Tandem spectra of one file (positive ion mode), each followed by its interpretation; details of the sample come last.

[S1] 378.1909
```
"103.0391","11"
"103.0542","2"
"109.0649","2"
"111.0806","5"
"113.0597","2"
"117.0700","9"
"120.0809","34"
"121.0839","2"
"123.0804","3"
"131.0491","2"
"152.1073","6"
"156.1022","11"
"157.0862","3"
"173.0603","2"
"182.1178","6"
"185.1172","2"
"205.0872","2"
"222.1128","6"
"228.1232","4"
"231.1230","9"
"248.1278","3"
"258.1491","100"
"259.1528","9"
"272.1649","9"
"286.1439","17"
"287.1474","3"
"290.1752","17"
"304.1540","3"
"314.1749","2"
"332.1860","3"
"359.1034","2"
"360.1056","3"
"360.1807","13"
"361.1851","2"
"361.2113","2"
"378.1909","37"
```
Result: Ion formula C20H28NO6+; adduct and structure open. Elutes at 4.5 min.
Peak formulas, by exact mass: 103.0391: C4H7O3+; 111.0806: C7H11O+; 117.0700: C9H9+; 120.0809: C8H10N+; 152.1073: C9H14NO+; 156.1022: C8H14NO2+; 182.1178: C10H16NO2+; 222.1128: C12H16NO3+; 231.1230: C11H19O5+; 258.1491: C16H20NO2+; 272.1649: C17H22NO2+; 286.1439: C17H20NO3+; 290.1752: C17H24NO3+; 360.1807: C20H26NO5+; 378.1909: C20H28NO6+ precursor

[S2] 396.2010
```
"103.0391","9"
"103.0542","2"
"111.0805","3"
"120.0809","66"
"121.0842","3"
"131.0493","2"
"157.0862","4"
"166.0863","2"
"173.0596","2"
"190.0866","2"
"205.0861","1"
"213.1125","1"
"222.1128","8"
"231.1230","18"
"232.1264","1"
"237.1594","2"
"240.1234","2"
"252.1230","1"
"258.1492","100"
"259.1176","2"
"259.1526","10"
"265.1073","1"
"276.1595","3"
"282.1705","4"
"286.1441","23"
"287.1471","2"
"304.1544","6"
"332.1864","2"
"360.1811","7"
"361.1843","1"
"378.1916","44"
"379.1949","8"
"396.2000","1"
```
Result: C20H30NO7+; most likely C20H29NO7 as [M+H]+. No structure assigned. Elutes at 4.5 min.
Peak formulas, by exact mass: 103.0391: C4H7O3+; 120.0809: C8H10N+; 157.0862: C8H13O3+; 222.1128: C12H16NO3+; 231.1230: C11H19O5+; 258.1492: C16H20NO2+; 286.1441: C17H20NO3+; 304.1544: C17H22NO4+; 360.1811: C20H26NO5+; 378.1916: C20H28NO6+; 396.2000: C20H30NO7+ precursor

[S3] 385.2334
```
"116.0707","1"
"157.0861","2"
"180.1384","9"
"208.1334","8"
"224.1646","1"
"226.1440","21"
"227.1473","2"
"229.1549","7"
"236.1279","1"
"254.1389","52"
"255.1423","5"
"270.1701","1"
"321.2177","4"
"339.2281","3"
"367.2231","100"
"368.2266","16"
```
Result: C19H33N2O6+; most likely C19H32N2O6 as [M+H]+. No structure assigned. Elutes at 4.6 min.
Peak formulas, by exact mass: 180.1384: C11H18NO+; 208.1334: C12H18NO2+; 226.1440: C12H20NO3+; 229.1549: C11H21N2O3+; 254.1389: C13H20NO4+; 321.2177: C18H29N2O3+; 367.2231: C19H31N2O5+

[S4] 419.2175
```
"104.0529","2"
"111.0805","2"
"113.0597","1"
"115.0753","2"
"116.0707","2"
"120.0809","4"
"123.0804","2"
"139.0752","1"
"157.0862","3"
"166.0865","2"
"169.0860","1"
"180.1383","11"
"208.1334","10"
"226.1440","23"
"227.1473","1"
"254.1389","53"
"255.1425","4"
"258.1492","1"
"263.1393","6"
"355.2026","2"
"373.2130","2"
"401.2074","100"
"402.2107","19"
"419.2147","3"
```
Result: C22H31N2O6+; most likely C22H30N2O6 as [M+H]+. No structure assigned. Elutes at 4.8 min.
Peak formulas, by exact mass: 120.0809: C8H10N+; 180.1383: C11H18NO+; 208.1334: C12H18NO2+; 226.1440: C12H20NO3+; 254.1389: C13H20NO4+; 263.1393: C14H19N2O3+; 401.2074: C22H29N2O5+; 419.2147: C22H31N2O6+ precursor

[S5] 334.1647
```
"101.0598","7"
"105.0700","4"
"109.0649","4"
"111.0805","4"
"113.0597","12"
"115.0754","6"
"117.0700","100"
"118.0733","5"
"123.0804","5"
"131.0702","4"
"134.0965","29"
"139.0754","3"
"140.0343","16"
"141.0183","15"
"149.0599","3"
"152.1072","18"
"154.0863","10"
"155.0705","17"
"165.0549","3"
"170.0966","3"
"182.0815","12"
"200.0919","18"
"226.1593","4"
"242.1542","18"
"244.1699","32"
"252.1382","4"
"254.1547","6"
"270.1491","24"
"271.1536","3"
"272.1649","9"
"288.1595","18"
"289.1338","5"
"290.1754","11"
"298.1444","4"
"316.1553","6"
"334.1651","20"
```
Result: C18H24NO5+; most likely C18H23NO5 as [M+H]+. No structure assigned. Elutes at 4.9 min.
Peak formulas, by exact mass: 101.0598: C5H9O2+; 105.0700: C8H9+; 109.0649: C7H9O+; 111.0805: C7H11O+; 113.0597: C6H9O2+; 115.0754: C6H11O2+; 117.0700: C9H9+; 123.0804: C8H11O+; 134.0965: C9H12N+; 140.0343: C6H6NO3+; 141.0183: C6H5O4+; 152.1072: C9H14NO+; 154.0863: C8H12NO2+; 155.0705: C8H11O3+; 182.0815: C9H12NO3+; 200.0919: C9H14NO4+; 242.1542: C16H20NO+; 244.1699: C16H22NO+; 254.1547: C17H20NO+; 270.1491: C17H20NO2+; 272.1649: C17H22NO2+; 288.1595: C17H22NO3+; 290.1754: C17H24NO3+; 298.1444: C18H20NO3+; 316.1553: C18H22NO4+; 334.1651: C18H24NO5+ precursor

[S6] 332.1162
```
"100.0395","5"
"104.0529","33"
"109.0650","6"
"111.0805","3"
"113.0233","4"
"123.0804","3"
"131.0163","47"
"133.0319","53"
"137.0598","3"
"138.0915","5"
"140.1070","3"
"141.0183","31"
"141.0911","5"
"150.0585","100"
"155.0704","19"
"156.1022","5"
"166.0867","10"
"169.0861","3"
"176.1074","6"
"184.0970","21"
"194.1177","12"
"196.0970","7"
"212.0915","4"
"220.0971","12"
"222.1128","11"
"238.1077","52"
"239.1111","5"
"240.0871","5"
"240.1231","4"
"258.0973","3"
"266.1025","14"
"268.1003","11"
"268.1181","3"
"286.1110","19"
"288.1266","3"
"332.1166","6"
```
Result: C14H22NO6S+; most likely C14H21NO6S as [M+H]+. No structure assigned. Elutes at 5.0 min.
Peak formulas, by exact mass: 100.0395: C4H6NO2+; 104.0529: C4H10NS+; 109.0650: C7H9O+; 131.0163: C5H7O2S+; 133.0319: C5H9O2S+; 138.0915: C8H12NO+; 141.0183: C6H5O4+; 141.0911: C8H13O2+; 150.0585: C5H12NO2S+; 155.0704: C8H11O3+; 156.1022: C8H14NO2+; 166.0867: C9H12NO2+; 176.1074: C11H14NO+; 184.0970: C9H14NO3+; 194.1177: C11H16NO2+; 196.0970: C10H14NO3+; 212.0915: C10H14NO4+; 220.0971: C12H14NO3+; 222.1128: C12H16NO3+; 238.1077: C12H16NO4+; 240.0871: C11H14NO5+; 240.1231: C12H18NO4+; 266.1025: C13H16NO5+; 268.1003: C13H18NO3S+; 286.1110: C13H20NO4S+; 332.1166: C14H22NO6S+ precursor

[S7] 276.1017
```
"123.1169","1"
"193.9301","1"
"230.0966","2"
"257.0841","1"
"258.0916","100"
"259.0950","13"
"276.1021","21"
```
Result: Ion formula C18H14NO2+; adduct and structure open. Elutes at 5.1 min.
Peak formulas, by exact mass: 258.0916: C18H12NO+; 276.1021: C18H14NO2+ precursor

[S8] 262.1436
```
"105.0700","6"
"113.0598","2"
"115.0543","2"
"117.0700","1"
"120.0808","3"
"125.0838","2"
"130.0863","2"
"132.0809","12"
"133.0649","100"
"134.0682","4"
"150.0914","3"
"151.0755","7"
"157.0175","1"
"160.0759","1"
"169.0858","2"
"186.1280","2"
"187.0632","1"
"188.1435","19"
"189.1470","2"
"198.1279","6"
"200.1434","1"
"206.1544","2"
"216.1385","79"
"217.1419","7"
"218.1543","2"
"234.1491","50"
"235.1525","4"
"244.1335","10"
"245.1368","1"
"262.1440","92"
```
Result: C15H20NO3+; most likely C15H19NO3 as [M+H]+. No structure assigned. Elutes at 5.1 min.
Peak formulas, by exact mass: 105.0700: C8H9+; 132.0809: C9H10N+; 133.0649: C9H9O+; 151.0755: C9H11O2+; 188.1435: C13H18N+; 198.1279: C14H16N+; 216.1385: C14H18NO+; 234.1491: C14H20NO2+; 244.1335: C15H18NO2+; 262.1440: C15H20NO3+ precursor

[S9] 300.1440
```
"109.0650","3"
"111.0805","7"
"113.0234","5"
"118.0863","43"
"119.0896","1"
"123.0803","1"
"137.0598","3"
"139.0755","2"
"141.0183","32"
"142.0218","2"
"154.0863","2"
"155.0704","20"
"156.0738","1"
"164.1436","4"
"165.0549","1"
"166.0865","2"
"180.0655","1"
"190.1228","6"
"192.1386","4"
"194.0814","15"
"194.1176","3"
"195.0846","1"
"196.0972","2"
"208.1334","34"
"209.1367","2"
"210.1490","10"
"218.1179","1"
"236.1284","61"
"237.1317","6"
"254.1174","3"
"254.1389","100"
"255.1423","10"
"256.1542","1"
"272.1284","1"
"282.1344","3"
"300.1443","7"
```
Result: Ion formula C14H22NO6+; adduct and structure open. Class: Carboxylic acids and derivatives. Elutes at 5.2 min.
Peak formulas, by exact mass: 111.0805: C7H11O+; 113.0234: C5H5O3+; 118.0863: C5H12NO2+; 141.0183: C6H5O4+; 155.0704: C8H11O3+; 190.1228: C12H16NO+; 192.1386: C12H18NO+; 194.0814: C10H12NO3+; 208.1334: C12H18NO2+; 210.1490: C12H20NO2+; 236.1284: C13H18NO3+; 254.1389: C13H20NO4+; 300.1443: C14H22NO6+ precursor

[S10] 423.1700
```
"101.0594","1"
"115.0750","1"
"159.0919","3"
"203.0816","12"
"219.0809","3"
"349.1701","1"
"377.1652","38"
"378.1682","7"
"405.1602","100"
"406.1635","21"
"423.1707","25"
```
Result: Tentative composition C27H23N2O3+. Elutes at 5.4 min.
Peak formulas, by exact mass: 203.0816: C11H11N2O2+; 377.1652: C26H21N2O+; 405.1602: C27H21N2O2+; 423.1707: C27H23N2O3+ precursor

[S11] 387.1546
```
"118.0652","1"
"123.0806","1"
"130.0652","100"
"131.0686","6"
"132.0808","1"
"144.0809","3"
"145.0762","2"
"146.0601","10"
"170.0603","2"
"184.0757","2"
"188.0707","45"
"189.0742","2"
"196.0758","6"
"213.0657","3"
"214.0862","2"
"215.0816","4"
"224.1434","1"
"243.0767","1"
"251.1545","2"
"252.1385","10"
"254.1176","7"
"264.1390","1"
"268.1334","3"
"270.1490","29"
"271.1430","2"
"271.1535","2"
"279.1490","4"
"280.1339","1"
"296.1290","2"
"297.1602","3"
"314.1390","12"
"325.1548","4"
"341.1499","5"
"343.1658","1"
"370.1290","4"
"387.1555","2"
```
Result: C20H23N2O6+; most likely C20H22N2O6 as [M+H]+. No structure assigned. Elutes at 5.5 min.
Peak formulas, by exact mass: 130.0652: C9H8N+; 146.0601: C9H8NO+; 188.0707: C11H10NO2+; 196.0758: C13H10NO+; 252.1385: C17H18NO+; 254.1176: C16H16NO2+; 270.1490: C17H20NO2+; 279.1490: C18H19N2O+; 314.1390: C18H20NO4+; 341.1499: C19H21N2O4+; 370.1290: C20H20NO6+; 387.1555: C20H23N2O6+ precursor

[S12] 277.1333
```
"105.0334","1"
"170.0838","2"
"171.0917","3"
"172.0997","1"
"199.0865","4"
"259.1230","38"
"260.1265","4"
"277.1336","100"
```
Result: Ion formula C18H17N2O+; adduct and structure open. Elutes at 5.5 min.
Peak formulas, by exact mass: 171.0917: C11H11N2+; 199.0865: C12H11N2O+; 259.1230: C18H15N2+; 277.1336: C18H17N2O+ precursor

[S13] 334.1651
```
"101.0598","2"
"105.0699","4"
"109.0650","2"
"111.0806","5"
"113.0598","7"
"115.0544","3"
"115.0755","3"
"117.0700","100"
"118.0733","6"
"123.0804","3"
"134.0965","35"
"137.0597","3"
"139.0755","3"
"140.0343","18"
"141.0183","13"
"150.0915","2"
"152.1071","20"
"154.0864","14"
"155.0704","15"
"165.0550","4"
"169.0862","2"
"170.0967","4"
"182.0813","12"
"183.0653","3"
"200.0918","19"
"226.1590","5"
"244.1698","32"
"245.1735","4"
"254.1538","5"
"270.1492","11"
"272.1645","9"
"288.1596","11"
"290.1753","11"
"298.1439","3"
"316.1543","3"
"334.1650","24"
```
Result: C18H24NO5+; most likely C18H23NO5 as [M+H]+. No structure assigned. Elutes at 5.5 min.
Peak formulas, by exact mass: 111.0806: C7H11O+; 113.0598: C6H9O2+; 117.0700: C9H9+; 134.0965: C9H12N+; 140.0343: C6H6NO3+; 141.0183: C6H5O4+; 152.1071: C9H14NO+; 154.0864: C8H12NO2+; 155.0704: C8H11O3+; 170.0967: C12H12N+; 182.0813: C9H12NO3+; 200.0918: C9H14NO4+; 226.1590: C16H20N+; 244.1698: C16H22NO+; 254.1538: C17H20NO+; 270.1492: C17H20NO2+; 272.1645: C17H22NO2+; 288.1596: C17H22NO3+; 290.1753: C17H24NO3+; 334.1650: C18H24NO5+ precursor

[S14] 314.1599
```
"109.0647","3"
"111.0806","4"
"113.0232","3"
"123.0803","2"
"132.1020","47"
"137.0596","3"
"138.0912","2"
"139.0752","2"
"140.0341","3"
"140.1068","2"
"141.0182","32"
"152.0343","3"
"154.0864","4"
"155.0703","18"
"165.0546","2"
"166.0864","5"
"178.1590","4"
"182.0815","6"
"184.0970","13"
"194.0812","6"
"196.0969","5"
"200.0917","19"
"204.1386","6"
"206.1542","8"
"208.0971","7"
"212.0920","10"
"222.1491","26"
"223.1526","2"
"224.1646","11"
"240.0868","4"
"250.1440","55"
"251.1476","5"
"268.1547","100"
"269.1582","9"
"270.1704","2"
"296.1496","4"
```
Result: C15H24NO6+; most likely C15H23NO6 as [M+H]+. No structure assigned. Elutes at 5.7 min.
Peak formulas, by exact mass: 132.1020: C6H14NO2+; 141.0182: C6H5O4+; 155.0703: C8H11O3+; 166.0864: C9H12NO2+; 178.1590: C12H20N+; 182.0815: C9H12NO3+; 184.0970: C9H14NO3+; 194.0812: C10H12NO3+; 196.0969: C10H14NO3+; 200.0917: C9H14NO4+; 204.1386: C13H18NO+; 206.1542: C13H20NO+; 208.0971: C11H14NO3+; 212.0920: C10H14NO4+; 222.1491: C13H20NO2+; 224.1646: C13H22NO2+; 240.0868: C11H14NO5+; 250.1440: C14H20NO3+; 268.1547: C14H22NO4+

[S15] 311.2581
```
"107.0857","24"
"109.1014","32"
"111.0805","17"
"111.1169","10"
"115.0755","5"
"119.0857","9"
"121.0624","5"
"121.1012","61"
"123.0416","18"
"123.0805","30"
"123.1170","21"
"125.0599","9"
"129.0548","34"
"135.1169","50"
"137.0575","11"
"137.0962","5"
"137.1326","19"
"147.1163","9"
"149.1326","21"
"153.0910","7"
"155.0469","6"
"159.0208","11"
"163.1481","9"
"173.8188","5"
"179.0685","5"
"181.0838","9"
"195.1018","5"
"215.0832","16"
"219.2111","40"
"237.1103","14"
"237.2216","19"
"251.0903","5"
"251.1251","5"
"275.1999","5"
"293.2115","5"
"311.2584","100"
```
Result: Ion formula C19H35O3+; adduct and structure open. Elutes at 7.3 min.
Peak formulas, by exact mass: 107.0857: C8H11+; 109.1014: C8H13+; 111.0805: C7H11O+; 111.1169: C8H15+; 115.0755: C6H11O2+; 119.0857: C9H11+; 121.1012: C9H13+; 123.0805: C8H11O+; 123.1170: C9H15+; 125.0599: C7H9O2+; 129.0548: C6H9O3+; 135.1169: C10H15+; 137.0962: C9H13O+; 137.1326: C10H17+; 147.1163: C11H15+; 149.1326: C11H17+; 153.0910: C9H13O2+; 163.1481: C12H19+; 219.2111: C16H27+; 237.2216: C16H29O+; 311.2584: C19H35O3+ precursor

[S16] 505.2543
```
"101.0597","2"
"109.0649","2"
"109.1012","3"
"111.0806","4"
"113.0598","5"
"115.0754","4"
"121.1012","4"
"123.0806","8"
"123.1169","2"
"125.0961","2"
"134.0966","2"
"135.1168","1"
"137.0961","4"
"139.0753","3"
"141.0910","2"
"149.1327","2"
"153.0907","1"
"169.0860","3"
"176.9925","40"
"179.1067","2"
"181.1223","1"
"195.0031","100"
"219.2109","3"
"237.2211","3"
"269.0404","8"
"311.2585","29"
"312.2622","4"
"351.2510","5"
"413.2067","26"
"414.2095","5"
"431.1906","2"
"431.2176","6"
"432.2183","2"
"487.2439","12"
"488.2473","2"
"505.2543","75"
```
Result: [M+Na]+ of LPG 16:1, C22H43O9P. Elutes at 7.3 min.
Peak formulas, by exact mass: 111.0806: C7H11O+; 113.0598: C6H9O2+; 115.0754: C6H11O2+; 121.1012: C9H13+; 123.0806: C8H11O+; 176.9925: C3H7NaO5P+; 195.0031: C3H9NaO6P+; 269.0404: C6H15NaO8P+; 311.2585: C19H35O3+; 351.2510: C19H36NaO4+; 413.2067: C19H35NaO6P+; 431.2176: C19H37NaO7P+; 487.2439: C22H41NaO8P+; 505.2543: C22H43NaO9P+ precursor

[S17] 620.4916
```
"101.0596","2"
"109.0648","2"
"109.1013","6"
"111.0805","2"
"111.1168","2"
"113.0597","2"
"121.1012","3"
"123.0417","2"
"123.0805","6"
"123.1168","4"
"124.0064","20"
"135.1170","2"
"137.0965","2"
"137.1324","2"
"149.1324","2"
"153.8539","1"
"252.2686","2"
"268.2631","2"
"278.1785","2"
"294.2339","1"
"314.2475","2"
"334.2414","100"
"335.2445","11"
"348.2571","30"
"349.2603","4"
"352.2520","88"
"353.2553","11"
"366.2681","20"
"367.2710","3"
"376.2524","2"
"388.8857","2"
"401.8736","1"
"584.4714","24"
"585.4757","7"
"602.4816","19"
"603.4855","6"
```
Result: C34H70NO6S+; most likely C34H69NO6S as [M+H]+. No structure assigned. Elutes at 7.9 min.
Peak formulas, by exact mass: 109.1013: C8H13+; 123.0805: C8H11O+; 124.0064: C2H6NO3S+; 334.2414: C17H36NO3S+; 348.2571: C18H38NO3S+; 352.2520: C17H38NO4S+; 366.2681: C18H40NO4S+; 584.4714: C34H66NO4S+; 602.4816: C34H68NO5S+
Possible structures for C34H69NO6S [M+H]+ (probability): Sulfobacin A, CC(C)CCCCCCCCCCCC(O)CC(=O)NC(CS(=O)(=O)O)C(O)CCCCCCCCCCCC(C)C: 0.40; CCCCCCCCCCCCCCCC(O)C(=O)NC(CS(=O)(=O)O)C(O)CCCCCCCCCCCCCC: 0.08; other: 0.52

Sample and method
Organism: Actinobacteria bacterium OK006
Mass spectrometer: Q Exactive
Preparation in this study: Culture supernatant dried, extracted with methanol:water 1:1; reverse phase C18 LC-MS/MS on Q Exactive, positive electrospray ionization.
Medium: R2A
Method: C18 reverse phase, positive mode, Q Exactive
Strain: Actinobacteria bacterium OK006
Extract: methanol-water (1:1)
Material: culture supernatant
Title: Populus trees 153 microbial isolates
Keywords: Populus tree, Plant-microbiome
